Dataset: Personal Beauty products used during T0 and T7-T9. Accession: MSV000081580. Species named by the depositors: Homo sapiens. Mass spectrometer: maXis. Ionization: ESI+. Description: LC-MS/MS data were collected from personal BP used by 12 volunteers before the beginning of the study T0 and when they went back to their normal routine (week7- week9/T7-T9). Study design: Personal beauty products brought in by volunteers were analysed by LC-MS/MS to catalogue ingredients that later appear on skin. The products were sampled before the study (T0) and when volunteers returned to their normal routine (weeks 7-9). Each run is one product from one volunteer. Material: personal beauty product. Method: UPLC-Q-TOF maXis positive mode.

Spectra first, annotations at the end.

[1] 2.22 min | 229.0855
strong (>30%): 105.034 [C7H5O+] 121.029 [C7H5O2+] 151.038 [C8H7O3+ (loss of C6H6)] 229.086 [precursor]
medium (5-30%): 136.008 152.044 181.945 186.964 200.172 213.073
[2] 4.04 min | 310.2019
strong (>30%): 310.203 [precursor]
medium (5-30%): 100.076 [C5H10NO+] 109.028 [C6H5O2+] 128.107 [C7H14NO+] 151.075 [C9H11O2+]
weak (<5%): 87.066 101.083 110.031 114.094 117.881 123.044 [C7H7O2+] 127.148 [C9H19+] 129.110 144.099 149.056 152.081 165.091 [C10H13O2+] 167.069 [C9H11O3+] 179.105 [C11H15O2+] 195.105 206.138 [C9H20NO4+] 207.137 [C13H19O2+] 244.100 292.189 [C17H26NO3+ (loss of H2O)] 293.161 293.217 296.920 306.941
[3] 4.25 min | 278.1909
strong (>30%): 278.191 [precursor]
medium (5-30%): 105.070 [C8H9+] 117.070 [C9H9+] 191.084 [C15H11+ (loss of C5H13N)] 233.134 [C18H17+ (loss of C2H7N)]
weak (<5%): 91.053 [C7H7+] 106.073 155.085 [C12H11+] 171.146 173.044 178.076 179.089 179.114 192.087 192.965 193.100 [C15H13+ (loss of C5H11N)] 202.075 203.083 204.092 205.102 [C16H13+ (loss of C4H11N)] 207.117 [C16H15+ (loss of C4H9N)] 217.099 218.109 219.113 224.996 231.116 234.136 262.750
[4] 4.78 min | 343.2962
strong (>30%): 240.233 [C15H30NO+]
medium (5-30%): 241.235 343.295 [precursor]
[5] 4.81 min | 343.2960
strong (>30%): 240.230 [C15H30NO+]
medium (5-30%): 163.072 180.872 241.234 242.234 242.825 277.262 [C18H33N2+ (loss of CH6O3)] 301.874 304.910 321.059 325.247 325.882 343.296 [precursor]
weak (<5%): 201.096 229.085 240.958 242.881
[6] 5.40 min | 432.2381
strong (>30%): 119.085 [C9H11+] 135.080 [C9H11O+]
medium (5-30%): 107.089 111.043 [C6H7O2+] 115.062 117.050 120.088 127.040 129.056 136.082 147.067 151.080 173.097 [C12H13O+] 177.056 [C10H9O3+] 177.090 [C11H13O2+] 203.111 218.135 263.134 273.001 274.864 278.110 281.139 [C15H21O5+] 283.139 331.216 354.869 399.207 415.217 429.932
[7] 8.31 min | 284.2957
strong (>30%): 85.102 [C6H13+] 99.117 [C7H15+] 113.133 [C8H17+] 127.149 [C9H19+] 141.164 [C10H21+] 155.180 [C11H23+]
medium (5-30%): 80.076 83.085 [C6H11+] 86.104 100.118 111.117 [C8H15+] 114.136 127.054 128.152 142.169 156.185 169.196 [C12H25+] 183.212 [C13H27+] 184.215 225.262 267.167
weak (<5%): 84.919 85.023 97.098 109.050 126.874 226.274 227.268

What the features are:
1 (229.0855): Ion C14H13O3+, likely [M+H]+ of C14H12O3; structure open.
Chance of each structure for C14H12O3 [M+H]+: oxybenzone, COc1ccc(C(=O)c2ccccc2)c(O)c1, p=0.47; (2-hydroxy-5-methoxyphenyl)-phenylmethanone, COc1ccc(O)c(C(=O)c2ccccc2)c1, p=0.07; (4-hydroxy-3-methoxyphenyl)-phenylmethanone, COc1cc(C(=O)c2ccccc2)ccc1O, p=0.04; other, p=0.42
2 (310.2019): Ion formula C17H28NO4+; adduct and structure open. Class: Phenol ethers.
3 (278.1909): Ion formula C20H24N+; adduct and structure open. Class: Dibenzocycloheptenes.
4 (343.2962): Ion formula C19H39N2O3+; adduct and structure open. Class: Carboxylic acids and derivatives.
5 (343.2960): Ion formula C19H39N2O3+; adduct and structure open. Class: Carboxylic acids and derivatives.
6 (432.2381): Ion formula C24H34NO6+; adduct and structure open.
7 (284.2957): Ion formula C18H38NO+; adduct and structure open.
